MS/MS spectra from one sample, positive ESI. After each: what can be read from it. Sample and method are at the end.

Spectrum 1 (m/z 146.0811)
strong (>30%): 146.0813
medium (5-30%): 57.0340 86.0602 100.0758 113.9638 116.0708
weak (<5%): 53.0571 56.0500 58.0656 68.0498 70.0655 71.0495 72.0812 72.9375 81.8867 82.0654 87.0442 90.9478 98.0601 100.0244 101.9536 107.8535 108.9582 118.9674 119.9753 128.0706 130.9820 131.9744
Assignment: C6H12NO3+; most likely C6H11NO3 as [M+H]+. No structure assigned. Confidence 0.74.
Peak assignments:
  56.0500: C3H6N+ (C3H6O3 lost)
  57.0340: C3H5O+ (C3H7NO2 lost)
  58.0656: C3H8N+ (C3H4O3 lost)
  68.0498: C4H6N+ (C2H6O3 lost)
  70.0655: C4H8N+ (C2H4O3 lost)
  71.0495: C4H7O+ (C2H5NO2 lost)
  72.0812: C4H10N+ (C2H2O3 lost)
  82.0654: C5H8N+ (CH2O2 + H2O lost)
  86.0602: C4H8NO+ (C2H4O2 lost)
  87.0442: C4H7O2+ (C2H5NO lost)
  98.0601: C5H8NO+ (CH4O2 lost)
  100.0758: C5H10NO+ (CH2O2 lost)
  116.0708: C5H10NO2+ (CH2O lost)
  128.0706: C6H10NO2+ (H2O lost)
  146.0813: precursor

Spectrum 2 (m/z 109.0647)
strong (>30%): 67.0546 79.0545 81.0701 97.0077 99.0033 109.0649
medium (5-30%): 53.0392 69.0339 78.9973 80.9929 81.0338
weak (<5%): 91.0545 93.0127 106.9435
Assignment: The ion is C7H9O+. Confidence 1.00.
Peak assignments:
  53.0392: C4H5+ (C3H4O lost)
  67.0546: C5H7+ (C2H2O lost)
  69.0339: C4H5O+ (C3H4 lost)
  79.0545: C6H7+ (CH2O lost)
  81.0338: C5H5O+ (C2H4 lost)
  81.0701: C6H9+ (CO lost)
  109.0649: precursor

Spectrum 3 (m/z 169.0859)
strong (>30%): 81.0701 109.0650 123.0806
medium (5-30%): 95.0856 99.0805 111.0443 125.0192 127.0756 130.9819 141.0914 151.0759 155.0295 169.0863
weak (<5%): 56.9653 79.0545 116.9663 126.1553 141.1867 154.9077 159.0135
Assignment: C9H13O3+; most likely C9H12O3 as [M+H]+. No structure assigned. Confidence 0.88.
Peak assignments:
  79.0545: C6H7+ (C3H6O3 lost)
  81.0701: C6H9+ (C3H4O3 lost)
  95.0856: C7H11+ (C2H2O3 lost)
  99.0805: C6H11O+ (C3H2O2 lost)
  109.0650: C7H9O+ (C2H4O2 lost)
  111.0443: C6H7O2+ (C3H6O lost)
  123.0806: C8H11O+ (CH2O2 lost)
  127.0756: C7H11O2+ (C2H2O lost)
  141.0914: C8H13O2+ (CO lost)
  151.0759: C9H11O2+ (H2O lost)
  169.0863: precursor
Possible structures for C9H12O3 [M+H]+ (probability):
  3-methyl-2-(3-oxobutyl)-2H-furan-5-one, CC(=O)CCC1OC(=O)C=C1C, p=0.18
  3,5-dimethyl-5-(2-oxopropyl)furan-2-one, CC(=O)CC1(C)C=C(C)C(=O)O1, p=0.14
  CC(=O)CCC1=C(C)COC1=O (in silico), p=0.07
  CC(=O)CC1OC(=O)C(C)=C1C (in silico), p=0.03
  other, p=0.58

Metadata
Acquired on: Q Exactive
Preparation in this study: Chemical standards in plate wells, 5 uL injection, Q Exactive, positive mode data-dependent MS/MS with an Xcalibur instrument method.
Sample: run type: standard; material: chemical standard; method: Q Exactive, positive mode
Study: MSMS-Chooser Methods - Q Exactive
